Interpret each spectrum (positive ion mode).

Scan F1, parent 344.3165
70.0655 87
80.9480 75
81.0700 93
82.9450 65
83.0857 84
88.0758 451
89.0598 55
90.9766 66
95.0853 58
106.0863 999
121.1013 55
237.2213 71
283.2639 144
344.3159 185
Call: Assigned ions: 106.0863 C4H12NO2+, 88.0758 C4H10NO+. The ion is C20H42NO3+. Estimated probability 1.00. Retention time: 5.8 min.
Candidates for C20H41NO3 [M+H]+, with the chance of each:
  24% N,N-bis(2-hydroxyethyl)hexadecanamide, CCCCCCCCCCCCCCCC(=O)N(CCO)CCO
  76% none of these

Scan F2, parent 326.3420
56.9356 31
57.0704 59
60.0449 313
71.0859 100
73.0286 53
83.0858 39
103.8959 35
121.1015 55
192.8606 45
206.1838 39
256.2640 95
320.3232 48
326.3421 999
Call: Fragments: 71.0859 C5H11+, 60.0449 C2H6NO+. The ion is C21H44NO+. Estimated probability 0.97. Retention time: 7.2 min.
Candidates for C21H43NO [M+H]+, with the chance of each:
  13% N-nonadecylacetamide, CCCCCCCCCCCCCCCCCCCNC(C)=O
  87% none of these

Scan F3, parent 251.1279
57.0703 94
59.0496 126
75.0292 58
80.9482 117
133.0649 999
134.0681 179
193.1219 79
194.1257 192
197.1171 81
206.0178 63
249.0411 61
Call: Fragment formulas: 133.0649 C9H9O+, 59.0496 C3H7O+. C14H19O4+; most likely C14H18O4 as [M+H]+. No structure assigned. Estimated probability 0.93. Retention time: 5.2 min.

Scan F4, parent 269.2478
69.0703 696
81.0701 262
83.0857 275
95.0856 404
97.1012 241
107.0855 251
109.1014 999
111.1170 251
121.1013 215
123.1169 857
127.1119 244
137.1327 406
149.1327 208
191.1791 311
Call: Main product ions: 137.1327 C10H17+, 123.1169 C9H15+, 109.1014 C8H13+, 69.0703 C5H9+. C17H33O2+; most likely C17H32O2 as [M+H]+. No structure assigned. Estimated probability 0.86. Retention time: 5.5 min.
Candidates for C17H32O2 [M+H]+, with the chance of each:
  16% CC(O)CC1C(C)(O)CCC2C(C)(C)CCCC21C
  84% none of these

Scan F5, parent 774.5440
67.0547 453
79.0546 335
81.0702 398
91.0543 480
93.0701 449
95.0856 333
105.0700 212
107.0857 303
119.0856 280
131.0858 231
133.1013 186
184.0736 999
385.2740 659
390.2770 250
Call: Fragments: 385.2740 C25H37O3+, 184.0736 C5H15NO4P+, 91.0543 C7H7+, 67.0547 C5H7+. The ion is C45H77NO7P+. Likely class: Glycerophospholipids. Estimated probability 0.94. Retention time: 6.8 min.

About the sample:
Organism: Homo sapiens
Mass spectrometer: Q Exactive
Material: human milk
